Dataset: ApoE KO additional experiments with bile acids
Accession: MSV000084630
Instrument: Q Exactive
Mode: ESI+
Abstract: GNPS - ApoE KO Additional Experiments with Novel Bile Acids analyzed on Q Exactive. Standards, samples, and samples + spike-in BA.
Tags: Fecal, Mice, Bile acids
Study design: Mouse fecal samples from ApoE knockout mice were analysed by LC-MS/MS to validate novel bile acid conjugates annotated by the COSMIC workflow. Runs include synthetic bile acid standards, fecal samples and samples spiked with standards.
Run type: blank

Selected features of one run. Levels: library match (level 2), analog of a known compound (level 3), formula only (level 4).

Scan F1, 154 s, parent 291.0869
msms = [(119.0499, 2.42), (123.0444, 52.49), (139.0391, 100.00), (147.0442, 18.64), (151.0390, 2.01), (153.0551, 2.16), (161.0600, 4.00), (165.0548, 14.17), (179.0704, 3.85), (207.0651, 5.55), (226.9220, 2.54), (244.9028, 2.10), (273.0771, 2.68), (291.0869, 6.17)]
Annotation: [M+H]+ of epicatechin (C15H14O6); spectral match. c1(O)cc(O)cc2c1CC(O)C(c1ccc(O)c(O)c1)O2 Alternative with the same formula: 3`,4,4`,5,7-Pentahydroxyflavan (Oc1cc(O)c2c(c1)OC(c1ccc(O)c(O)c1)CC2O).
Peaks: 119.0499 C8H7O+ | 123.0444 C7H7O2+ | 139.0391 C7H7O3+ | 147.0442 C9H7O2+ | 151.0390 C8H7O3+ | 153.0551 C8H9O3+ | 161.0600 C10H9O2+ | 165.0548 C9H9O3+ | 179.0704 C10H11O3+ | 207.0651 C11H11O4+ (C4H4O2 lost) | 273.0771 C15H13O5+ (H2O lost) | 291.0869 precursor

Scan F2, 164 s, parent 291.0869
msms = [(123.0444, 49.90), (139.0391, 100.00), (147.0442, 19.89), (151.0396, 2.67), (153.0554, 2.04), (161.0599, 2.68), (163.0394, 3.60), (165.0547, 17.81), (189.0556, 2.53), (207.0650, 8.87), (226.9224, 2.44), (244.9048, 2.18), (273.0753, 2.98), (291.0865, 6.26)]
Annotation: Putatively epicatechin (C15H14O6, [M+H]+): Oc1cc(O)c2c(c1)OC(c1ccc(O)c(O)c1)C(O)C2 Alternative with the same formula: 3`,4,4`,5,7-Pentahydroxyflavan (Oc1cc(O)c2c(c1)OC(c1ccc(O)c(O)c1)CC2O).
Peaks: 123.0444 C7H7O2+ | 139.0391 C7H7O3+ | 147.0442 C9H7O2+ | 151.0396 C8H7O3+ | 153.0554 C8H9O3+ | 161.0599 C10H9O2+ | 163.0394 C9H7O3+ | 165.0547 C9H9O3+ | 189.0556 C11H9O3+ | 207.0650 C11H11O4+ (C4H4O2 lost) | 273.0753 C15H13O5+ (H2O lost) | 291.0865 precursor

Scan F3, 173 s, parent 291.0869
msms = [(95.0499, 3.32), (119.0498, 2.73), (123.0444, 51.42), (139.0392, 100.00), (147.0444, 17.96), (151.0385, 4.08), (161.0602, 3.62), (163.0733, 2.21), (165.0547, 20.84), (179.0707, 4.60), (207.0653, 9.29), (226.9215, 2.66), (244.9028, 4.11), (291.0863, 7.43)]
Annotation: [M+H]+ of epicatechin (C15H14O6); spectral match. Oc1cc(O)c2c(c1)OC(c1ccc(O)c(O)c1)C(O)C2 Ambiguous: 3`,4,4`,5,7-Pentahydroxyflavan (Oc1cc(O)c2c(c1)OC(c1ccc(O)c(O)c1)CC2O) fits too.
Peaks: 95.0499 C6H7O+ | 119.0498 C8H7O+ | 123.0444 C7H7O2+ | 139.0392 C7H7O3+ | 147.0444 C9H7O2+ | 151.0385 C8H7O3+ | 161.0602 C10H9O2+ | 165.0547 C9H9O3+ | 179.0707 C10H11O3+ | 207.0653 C11H11O4+ (C4H4O2 lost) | 291.0863 precursor

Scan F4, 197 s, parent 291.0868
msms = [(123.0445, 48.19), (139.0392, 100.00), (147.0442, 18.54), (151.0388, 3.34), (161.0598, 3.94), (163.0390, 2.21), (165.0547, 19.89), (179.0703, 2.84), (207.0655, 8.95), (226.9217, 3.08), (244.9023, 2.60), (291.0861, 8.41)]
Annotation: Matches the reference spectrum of epicatechin. Formula C15H14O6, ion [M+H]+, structure Oc1cc(O)c2c(c1)OC(c1ccc(O)c(O)c1)C(O)C2. Could also be 3`,4,4`,5,7-Pentahydroxyflavan (Oc1cc(O)c2c(c1)OC(c1ccc(O)c(O)c1)CC2O).
Peaks: 123.0445 C7H7O2+ | 139.0392 C7H7O3+ | 147.0442 C9H7O2+ | 151.0388 C8H7O3+ | 161.0598 C10H9O2+ | 163.0390 C9H7O3+ | 165.0547 C9H9O3+ | 179.0703 C10H11O3+ | 207.0655 C11H11O4+ (C4H4O2 lost) | 291.0861 precursor

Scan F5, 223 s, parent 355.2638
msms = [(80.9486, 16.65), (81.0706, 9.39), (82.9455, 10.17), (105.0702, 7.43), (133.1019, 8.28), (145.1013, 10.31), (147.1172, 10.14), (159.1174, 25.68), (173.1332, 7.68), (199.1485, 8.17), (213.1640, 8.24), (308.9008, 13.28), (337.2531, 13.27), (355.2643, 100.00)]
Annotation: Ion formula C24H35O2+; adduct and structure open. Class: Steroids and steroid derivatives.
Peaks: 81.0706 C6H9+ | 105.0702 C8H9+ | 133.1019 C10H13+ | 145.1013 C11H13+ | 147.1172 C11H15+ | 159.1174 C12H15+ | 173.1332 C13H17+ | 199.1485 C15H19+ | 213.1640 C16H21+ | 337.2531 C24H33O+ (H2O lost) | 355.2643 precursor

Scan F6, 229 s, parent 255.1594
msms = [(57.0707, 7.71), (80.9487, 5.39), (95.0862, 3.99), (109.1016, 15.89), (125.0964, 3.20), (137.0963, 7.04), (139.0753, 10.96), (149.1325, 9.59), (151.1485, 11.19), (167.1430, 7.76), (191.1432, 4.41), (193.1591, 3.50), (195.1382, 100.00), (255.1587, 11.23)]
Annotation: Ion formula C14H23O4+; adduct and structure open.
Peaks: 57.0707 C4H9+ | 109.1016 C8H13+ | 137.0963 C9H13O+ | 139.0753 C8H11O2+ | 149.1325 C11H17+ | 151.1485 C11H19+ | 167.1430 C11H19O+ (C3H4O3 lost) | 191.1432 C13H19O+ (CH2O2 + H2O lost) | 195.1382 C12H19O2+ (C2H4O2 lost) | 255.1587 precursor

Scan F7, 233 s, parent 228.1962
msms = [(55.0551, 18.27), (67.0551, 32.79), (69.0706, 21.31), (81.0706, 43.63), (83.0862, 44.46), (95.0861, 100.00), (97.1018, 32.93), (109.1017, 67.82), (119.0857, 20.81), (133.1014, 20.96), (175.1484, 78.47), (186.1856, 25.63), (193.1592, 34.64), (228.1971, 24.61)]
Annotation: Ion formula C13H26NO2+; adduct and structure open.
Peaks: 55.0551 C4H7+ | 67.0551 C5H7+ | 69.0706 C5H9+ | 81.0706 C6H9+ | 83.0862 C6H11+ | 95.0861 C7H11+ | 97.1018 C7H13+ | 109.1017 C8H13+ | 119.0857 C9H11+ | 133.1014 C10H13+ (C3H13NO2 lost) | 175.1484 C13H19+ (2 H2O + NH3 lost) | 186.1856 C11H24NO+ (C2H2O lost) | 193.1592 C13H21O+ (H2O + NH3 lost) | 228.1971 precursor

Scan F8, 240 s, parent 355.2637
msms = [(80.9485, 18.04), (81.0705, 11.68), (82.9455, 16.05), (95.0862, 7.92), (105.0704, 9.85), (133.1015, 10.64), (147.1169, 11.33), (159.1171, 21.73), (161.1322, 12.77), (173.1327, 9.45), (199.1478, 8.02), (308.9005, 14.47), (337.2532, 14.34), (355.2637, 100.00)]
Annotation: Ion formula C24H35O2+; adduct and structure open.
Peaks: 81.0705 C6H9+ | 95.0862 C7H11+ | 105.0704 C8H9+ | 133.1015 C10H13+ | 147.1169 C11H15+ | 159.1171 C12H15+ | 161.1322 C12H17+ | 173.1327 C13H17+ | 199.1478 C15H19+ | 337.2532 C24H33O+ (H2O lost) | 355.2637 precursor

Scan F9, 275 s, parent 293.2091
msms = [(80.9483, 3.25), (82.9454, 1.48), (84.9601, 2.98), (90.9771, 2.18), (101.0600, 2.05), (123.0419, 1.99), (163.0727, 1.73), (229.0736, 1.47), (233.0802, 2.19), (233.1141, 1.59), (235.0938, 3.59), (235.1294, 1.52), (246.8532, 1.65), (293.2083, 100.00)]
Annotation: Not annotated.

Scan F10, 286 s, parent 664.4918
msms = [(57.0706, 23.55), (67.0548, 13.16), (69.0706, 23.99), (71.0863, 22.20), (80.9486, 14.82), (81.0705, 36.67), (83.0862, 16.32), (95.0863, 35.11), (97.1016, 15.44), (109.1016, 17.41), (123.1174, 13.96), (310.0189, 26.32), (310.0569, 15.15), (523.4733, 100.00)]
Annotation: Level 3: PE 30:0 | C35H70NO8P | [M+H]+. Sum composition; the individual chains are not resolved.
Peaks: 57.0706 C4H9+ | 67.0548 C5H7+ | 69.0706 C5H9+ | 71.0863 C5H11+ | 81.0705 C6H9+ | 83.0862 C6H11+ | 95.0863 C7H11+ | 97.1016 C7H13+ | 109.1016 C8H13+ | 123.1174 C9H15+ | 523.4733 C33H63O4+

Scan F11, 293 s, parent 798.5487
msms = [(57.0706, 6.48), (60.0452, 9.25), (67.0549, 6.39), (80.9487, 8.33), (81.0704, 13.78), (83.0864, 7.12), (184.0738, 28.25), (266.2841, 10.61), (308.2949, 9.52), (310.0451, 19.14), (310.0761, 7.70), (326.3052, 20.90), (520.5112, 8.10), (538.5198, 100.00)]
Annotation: Likely formula C40H80NO12P ([M+H]+, ion C40H81NO12P+).
Peaks: 57.0706 C4H9+ | 60.0452 C2H6NO+ | 67.0549 C5H7+ | 81.0704 C6H9+ | 83.0864 C6H11+ | 184.0738 C5H15NO4P+ | 266.2841 C18H36N+ | 308.2949 C20H38NO+ | 310.0451 C10H15O9P+• | 326.3052 C20H40NO2+ | 520.5112 C34H66NO2+ | 538.5198 C34H68NO3+

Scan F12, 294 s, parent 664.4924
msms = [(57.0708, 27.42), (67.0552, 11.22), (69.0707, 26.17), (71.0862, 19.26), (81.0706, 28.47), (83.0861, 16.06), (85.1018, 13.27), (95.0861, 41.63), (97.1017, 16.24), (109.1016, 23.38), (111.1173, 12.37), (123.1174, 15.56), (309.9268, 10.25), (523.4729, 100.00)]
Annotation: Ion formula C35H71NO8P+; adduct and structure open.
Peaks: 57.0708 C4H9+ | 67.0552 C5H7+ | 69.0707 C5H9+ | 71.0862 C5H11+ | 81.0706 C6H9+ | 83.0861 C6H11+ | 85.1018 C6H13+ | 95.0861 C7H11+ | 97.1017 C7H13+ | 109.1016 C8H13+ | 111.1173 C8H15+ | 123.1174 C9H15+ | 523.4729 C33H63O4+

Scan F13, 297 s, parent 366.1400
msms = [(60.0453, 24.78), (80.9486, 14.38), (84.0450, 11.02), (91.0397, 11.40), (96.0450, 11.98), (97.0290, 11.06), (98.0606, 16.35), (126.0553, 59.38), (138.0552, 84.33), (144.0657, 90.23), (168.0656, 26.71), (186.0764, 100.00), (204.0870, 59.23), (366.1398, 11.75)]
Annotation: Ion formula C14H24NO10+; adduct and structure open. Class: Organooxygen compounds.
Peaks: 60.0453 C2H6NO+ | 84.0450 C4H6NO+ | 91.0397 C3H7O3+ | 96.0450 C5H6NO+ | 97.0290 C5H5O2+ | 98.0606 C5H8NO+ | 126.0553 C6H8NO2+ | 138.0552 C7H8NO2+ | 144.0657 C6H10NO3+ | 168.0656 C8H10NO3+ | 186.0764 C8H12NO4+ | 204.0870 C8H14NO5+ | 366.1398 precursor

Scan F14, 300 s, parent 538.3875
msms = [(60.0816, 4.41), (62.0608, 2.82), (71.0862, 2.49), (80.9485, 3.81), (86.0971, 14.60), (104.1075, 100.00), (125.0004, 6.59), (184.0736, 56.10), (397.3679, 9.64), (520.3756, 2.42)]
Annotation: Ion formula C27H57NO7P+; adduct and structure open. Class: Glycerophospholipids.
Peaks: 60.0816 C3H10N+ | 86.0971 C5H12N+ | 104.1075 C5H14NO+ | 125.0004 C2H6O4P+ | 184.0736 C5H15NO4P+ | 397.3679 C25H49O3+

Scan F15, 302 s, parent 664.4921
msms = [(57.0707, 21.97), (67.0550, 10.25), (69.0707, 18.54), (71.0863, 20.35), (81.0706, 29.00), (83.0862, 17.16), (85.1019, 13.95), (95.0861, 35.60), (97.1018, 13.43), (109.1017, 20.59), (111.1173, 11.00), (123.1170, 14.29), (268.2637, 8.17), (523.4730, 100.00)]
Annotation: PE 30:0, C35H70NO8P, [M+H]+; phosphatidylethanolamine by its class-specific fragments. Only the total of carbons and double bonds is known.
Peaks: 57.0707 C4H9+ | 67.0550 C5H7+ | 69.0707 C5H9+ | 71.0863 C5H11+ | 81.0706 C6H9+ | 83.0862 C6H11+ | 85.1019 C6H13+ | 95.0861 C7H11+ | 97.1018 C7H13+ | 109.1017 C8H13+ | 111.1173 C8H15+ | 123.1170 C9H15+ | 268.2637 C17H34NO+ | 523.4730 C33H63O4+

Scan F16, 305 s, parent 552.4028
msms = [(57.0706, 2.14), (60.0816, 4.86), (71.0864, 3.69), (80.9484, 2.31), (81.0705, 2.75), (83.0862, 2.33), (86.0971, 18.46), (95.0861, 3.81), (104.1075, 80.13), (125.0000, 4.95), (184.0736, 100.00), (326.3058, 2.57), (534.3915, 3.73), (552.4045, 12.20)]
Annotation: Lipid: LPC 20:0 (C28H58NO7P, [M+H]+). The spectrum gives chain length, not branching or attachment site.
Peaks: 60.0816 C3H10N+ | 86.0971 C5H12N+ | 104.1075 C5H14NO+ | 125.0000 C2H6O4P+ | 184.0736 C5H15NO4P+ | 552.4045 precursor

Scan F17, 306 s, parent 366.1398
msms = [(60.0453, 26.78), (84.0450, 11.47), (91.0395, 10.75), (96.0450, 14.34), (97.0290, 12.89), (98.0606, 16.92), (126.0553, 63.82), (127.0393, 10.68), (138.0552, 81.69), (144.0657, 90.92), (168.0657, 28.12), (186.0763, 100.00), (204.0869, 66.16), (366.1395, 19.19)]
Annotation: Ion formula C14H24NO10+; adduct and structure open.
Peaks: 60.0453 C2H6NO+ | 84.0450 C4H6NO+ | 91.0395 C3H7O3+ | 96.0450 C5H6NO+ | 97.0290 C5H5O2+ | 98.0606 C5H8NO+ | 126.0553 C6H8NO2+ | 127.0393 C6H7O3+ | 138.0552 C7H8NO2+ | 144.0657 C6H10NO3+ | 168.0657 C8H10NO3+ | 186.0763 C8H12NO4+ | 204.0869 C8H14NO5+ | 366.1395 precursor

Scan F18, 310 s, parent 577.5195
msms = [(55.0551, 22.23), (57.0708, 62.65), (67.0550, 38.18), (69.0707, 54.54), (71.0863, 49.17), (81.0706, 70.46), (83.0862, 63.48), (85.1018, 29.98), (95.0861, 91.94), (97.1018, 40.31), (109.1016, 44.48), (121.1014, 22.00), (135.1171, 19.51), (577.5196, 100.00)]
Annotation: Tentative composition C37H69O4+.
Peaks: 55.0551 C4H7+ | 57.0708 C4H9+ | 67.0550 C5H7+ | 69.0707 C5H9+ | 71.0863 C5H11+ | 81.0706 C6H9+ | 83.0862 C6H11+ | 85.1018 C6H13+ | 95.0861 C7H11+ | 97.1018 C7H13+ | 109.1016 C8H13+ | 121.1014 C9H13+ | 135.1171 C10H15+ | 577.5196 precursor

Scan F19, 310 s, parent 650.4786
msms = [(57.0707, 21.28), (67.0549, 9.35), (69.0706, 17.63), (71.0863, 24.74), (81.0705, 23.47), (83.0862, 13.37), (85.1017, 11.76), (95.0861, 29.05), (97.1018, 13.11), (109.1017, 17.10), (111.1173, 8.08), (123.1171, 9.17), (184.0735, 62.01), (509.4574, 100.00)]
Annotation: Ion formula C34H69NO8P+; adduct and structure open.
Peaks: 57.0707 C4H9+ | 67.0549 C5H7+ | 69.0706 C5H9+ | 71.0863 C5H11+ | 81.0705 C6H9+ | 83.0862 C6H11+ | 85.1017 C6H13+ | 95.0861 C7H11+ | 97.1018 C7H13+ | 109.1017 C8H13+ | 111.1173 C8H15+ | 123.1171 C9H15+ | 184.0735 C5H15NO4P+ | 509.4574 C32H61O4+

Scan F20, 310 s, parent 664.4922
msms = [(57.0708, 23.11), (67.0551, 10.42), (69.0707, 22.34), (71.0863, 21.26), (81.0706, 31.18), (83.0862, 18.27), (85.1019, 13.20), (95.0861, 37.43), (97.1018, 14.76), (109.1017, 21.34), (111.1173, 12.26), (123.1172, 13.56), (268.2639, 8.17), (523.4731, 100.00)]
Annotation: Fragments are those of a phosphatidylethanolamine. Mass fits PE 30:0, C35H70NO8P, as [M+H]+. Only the total of carbons and double bonds is known.
Peaks: 57.0708 C4H9+ | 67.0551 C5H7+ | 69.0707 C5H9+ | 71.0863 C5H11+ | 81.0706 C6H9+ | 83.0862 C6H11+ | 85.1019 C6H13+ | 95.0861 C7H11+ | 97.1018 C7H13+ | 109.1017 C8H13+ | 111.1173 C8H15+ | 123.1172 C9H15+ | 268.2639 C17H34NO+ | 523.4731 C33H63O4+

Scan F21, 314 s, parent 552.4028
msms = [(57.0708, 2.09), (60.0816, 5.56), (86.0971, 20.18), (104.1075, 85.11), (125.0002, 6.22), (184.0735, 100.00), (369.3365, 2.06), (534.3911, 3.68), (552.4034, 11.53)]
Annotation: [M+H]+ of LPC 20:0, C28H58NO7P (rule-based lipid annotation). The spectrum gives chain length, not branching or attachment site.
Peaks: 60.0816 C3H10N+ | 86.0971 C5H12N+ | 104.1075 C5H14NO+ | 125.0002 C2H6O4P+ | 184.0735 C5H15NO4P+ | 552.4034 precursor

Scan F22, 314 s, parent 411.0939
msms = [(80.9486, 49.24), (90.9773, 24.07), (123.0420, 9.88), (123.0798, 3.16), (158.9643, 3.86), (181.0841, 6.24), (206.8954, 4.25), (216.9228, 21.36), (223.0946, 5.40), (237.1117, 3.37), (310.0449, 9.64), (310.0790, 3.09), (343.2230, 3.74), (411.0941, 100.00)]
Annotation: Unassigned.

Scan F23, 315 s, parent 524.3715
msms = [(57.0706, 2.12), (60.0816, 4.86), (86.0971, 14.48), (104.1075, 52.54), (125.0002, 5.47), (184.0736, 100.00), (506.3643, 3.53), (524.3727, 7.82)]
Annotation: LPC 18:0, C26H54NO7P, [M+H]+; lysophosphatidylcholine by its class-specific fragments. Branching and the place of the chain on the backbone are not determined.
Peaks: 60.0816 C3H10N+ | 86.0971 C5H12N+ | 104.1075 C5H14NO+ | 125.0002 C2H6O4P+ | 184.0736 C5H15NO4P+ | 524.3727 precursor

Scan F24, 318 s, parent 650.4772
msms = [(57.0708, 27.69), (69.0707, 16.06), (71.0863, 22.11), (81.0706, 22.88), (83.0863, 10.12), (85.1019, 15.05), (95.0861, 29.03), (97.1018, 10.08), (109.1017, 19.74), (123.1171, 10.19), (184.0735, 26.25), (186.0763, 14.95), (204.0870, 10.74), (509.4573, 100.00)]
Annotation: Ion formula C34H69NO8P+; adduct and structure open.
Peaks: 57.0708 C4H9+ | 69.0707 C5H9+ | 71.0863 C5H11+ | 81.0706 C6H9+ | 83.0863 C6H11+ | 85.1019 C6H13+ | 95.0861 C7H11+ | 97.1018 C7H13+ | 109.1017 C8H13+ | 123.1171 C9H15+ | 184.0735 C5H15NO4P+ | 186.0763 C8H12NO4+ | 204.0870 C8H14NO5+ | 509.4573 C32H61O4+

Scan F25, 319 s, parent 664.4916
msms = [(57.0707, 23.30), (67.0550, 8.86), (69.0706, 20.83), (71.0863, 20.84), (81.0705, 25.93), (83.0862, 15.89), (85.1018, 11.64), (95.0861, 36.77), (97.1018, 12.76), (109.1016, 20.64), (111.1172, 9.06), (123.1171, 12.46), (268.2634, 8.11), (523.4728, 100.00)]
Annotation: Level 3: PE 30:0 | C35H70NO8P | [M+H]+.
Peaks: 57.0707 C4H9+ | 67.0550 C5H7+ | 69.0706 C5H9+ | 71.0863 C5H11+ | 81.0705 C6H9+ | 83.0862 C6H11+ | 85.1018 C6H13+ | 95.0861 C7H11+ | 97.1018 C7H13+ | 109.1016 C8H13+ | 111.1172 C8H15+ | 123.1171 C9H15+ | 268.2634 C17H34NO+ | 523.4728 C33H63O4+

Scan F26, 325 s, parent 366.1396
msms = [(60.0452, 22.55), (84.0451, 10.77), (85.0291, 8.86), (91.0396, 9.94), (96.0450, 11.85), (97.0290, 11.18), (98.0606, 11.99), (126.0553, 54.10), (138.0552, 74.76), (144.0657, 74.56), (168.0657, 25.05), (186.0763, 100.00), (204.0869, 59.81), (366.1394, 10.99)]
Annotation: Ion formula C14H24NO10+; adduct and structure open.
Peaks: 60.0452 C2H6NO+ | 84.0451 C4H6NO+ | 85.0291 C4H5O2+ | 91.0396 C3H7O3+ | 96.0450 C5H6NO+ | 97.0290 C5H5O2+ | 98.0606 C5H8NO+ | 126.0553 C6H8NO2+ | 138.0552 C7H8NO2+ | 144.0657 C6H10NO3+ | 168.0657 C8H10NO3+ | 186.0763 C8H12NO4+ | 204.0869 C8H14NO5+ | 366.1394 precursor

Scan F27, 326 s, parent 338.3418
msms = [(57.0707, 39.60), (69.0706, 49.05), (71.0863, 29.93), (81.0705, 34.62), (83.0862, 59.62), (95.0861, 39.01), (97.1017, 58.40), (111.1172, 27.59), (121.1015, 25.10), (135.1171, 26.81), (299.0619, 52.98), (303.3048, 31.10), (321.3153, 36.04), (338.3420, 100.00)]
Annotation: Lipid FA 22:1 amide (C22H43NO, [M+H]+); chains and positions are not fixed.
Peaks: 57.0707 C4H9+ | 69.0706 C5H9+ | 71.0863 C5H11+ | 81.0705 C6H9+ | 83.0862 C6H11+ | 95.0861 C7H11+ | 97.1017 C7H13+ | 111.1172 C8H15+ | 121.1015 C9H13+ | 135.1171 C10H15+ | 303.3048 C22H39+ (H2O + NH3 lost) | 321.3153 C22H41O+ (NH3 lost) | 338.3420 precursor

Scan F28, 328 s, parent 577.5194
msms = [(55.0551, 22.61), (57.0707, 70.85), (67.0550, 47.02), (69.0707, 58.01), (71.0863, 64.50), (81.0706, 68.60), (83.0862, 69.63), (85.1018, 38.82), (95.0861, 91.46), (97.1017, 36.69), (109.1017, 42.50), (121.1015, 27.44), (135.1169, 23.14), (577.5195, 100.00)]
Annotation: Tentative composition C37H69O4+.
Peaks: 55.0551 C4H7+ | 57.0707 C4H9+ | 67.0550 C5H7+ | 69.0707 C5H9+ | 71.0863 C5H11+ | 81.0706 C6H9+ | 83.0862 C6H11+ | 85.1018 C6H13+ | 95.0861 C7H11+ | 97.1017 C7H13+ | 109.1017 C8H13+ | 121.1015 C9H13+ | 135.1169 C10H15+ | 577.5195 precursor

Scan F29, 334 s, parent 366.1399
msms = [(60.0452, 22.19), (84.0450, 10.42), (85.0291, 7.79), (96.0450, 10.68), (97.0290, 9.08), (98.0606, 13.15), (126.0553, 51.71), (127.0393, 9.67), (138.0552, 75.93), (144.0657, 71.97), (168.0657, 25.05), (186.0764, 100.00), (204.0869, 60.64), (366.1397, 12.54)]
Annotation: Ion formula C14H24NO10+; adduct and structure open.
Peaks: 60.0452 C2H6NO+ | 84.0450 C4H6NO+ | 85.0291 C4H5O2+ | 96.0450 C5H6NO+ | 97.0290 C5H5O2+ | 98.0606 C5H8NO+ | 126.0553 C6H8NO2+ | 127.0393 C6H7O3+ | 138.0552 C7H8NO2+ | 144.0657 C6H10NO3+ | 168.0657 C8H10NO3+ | 186.0764 C8H12NO4+ | 204.0869 C8H14NO5+ | 366.1397 precursor

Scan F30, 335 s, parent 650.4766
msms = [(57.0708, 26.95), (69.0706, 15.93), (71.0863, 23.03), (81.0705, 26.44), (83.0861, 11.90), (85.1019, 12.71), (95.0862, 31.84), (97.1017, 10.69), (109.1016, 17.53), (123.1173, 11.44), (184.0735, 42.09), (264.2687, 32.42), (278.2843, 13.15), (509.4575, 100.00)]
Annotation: Ion formula C34H69NO8P+; adduct and structure open.
Peaks: 57.0708 C4H9+ | 69.0706 C5H9+ | 71.0863 C5H11+ | 81.0705 C6H9+ | 83.0861 C6H11+ | 85.1019 C6H13+ | 95.0862 C7H11+ | 97.1017 C7H13+ | 109.1016 C8H13+ | 123.1173 C9H15+ | 184.0735 C5H15NO4P+ | 264.2687 C18H34N+ | 278.2843 C19H36N+ | 509.4575 C32H61O4+

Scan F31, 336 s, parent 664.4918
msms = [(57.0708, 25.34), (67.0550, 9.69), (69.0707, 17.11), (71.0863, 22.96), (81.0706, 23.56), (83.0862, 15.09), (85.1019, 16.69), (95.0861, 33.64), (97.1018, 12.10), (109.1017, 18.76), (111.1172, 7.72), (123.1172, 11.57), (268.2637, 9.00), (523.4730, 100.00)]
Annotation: PE 30:0, C35H70NO8P, [M+H]+; phosphatidylethanolamine by its class-specific fragments. Sum composition; the individual chains are not resolved.
Peaks: 57.0708 C4H9+ | 67.0550 C5H7+ | 69.0707 C5H9+ | 71.0863 C5H11+ | 81.0706 C6H9+ | 83.0862 C6H11+ | 85.1019 C6H13+ | 95.0861 C7H11+ | 97.1018 C7H13+ | 109.1017 C8H13+ | 111.1172 C8H15+ | 123.1172 C9H15+ | 268.2637 C17H34NO+ | 523.4730 C33H63O4+

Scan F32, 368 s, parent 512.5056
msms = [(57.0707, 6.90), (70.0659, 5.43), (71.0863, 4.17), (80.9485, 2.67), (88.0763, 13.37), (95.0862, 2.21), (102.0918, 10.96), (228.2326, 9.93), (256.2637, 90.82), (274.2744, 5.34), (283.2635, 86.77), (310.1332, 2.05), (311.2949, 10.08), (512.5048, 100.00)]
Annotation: Ion formula C32H66NO3+; adduct and structure open.
Peaks: 57.0707 C4H9+ | 70.0659 C4H8N+ | 71.0863 C5H11+ | 88.0763 C4H10NO+ | 102.0918 C5H12NO+ | 228.2326 C14H30NO+ | 256.2637 C16H34NO+ | 274.2744 C16H36NO2+ | 283.2635 C18H35O2+ | 311.2949 C20H39O2+ | 512.5048 precursor

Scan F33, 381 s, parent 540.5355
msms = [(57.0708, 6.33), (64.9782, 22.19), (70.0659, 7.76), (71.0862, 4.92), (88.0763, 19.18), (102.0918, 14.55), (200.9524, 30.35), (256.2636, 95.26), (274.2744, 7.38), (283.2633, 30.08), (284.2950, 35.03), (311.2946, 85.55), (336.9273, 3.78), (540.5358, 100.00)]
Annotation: Ion formula C34H70NO3+; adduct and structure open.
Peaks: 57.0708 C4H9+ | 70.0659 C4H8N+ | 71.0862 C5H11+ | 88.0763 C4H10NO+ | 102.0918 C5H12NO+ | 256.2636 C16H34NO+ | 274.2744 C16H36NO2+ | 283.2633 C18H35O2+ | 284.2950 C18H38NO+ | 311.2946 C20H39O2+ | 540.5358 precursor
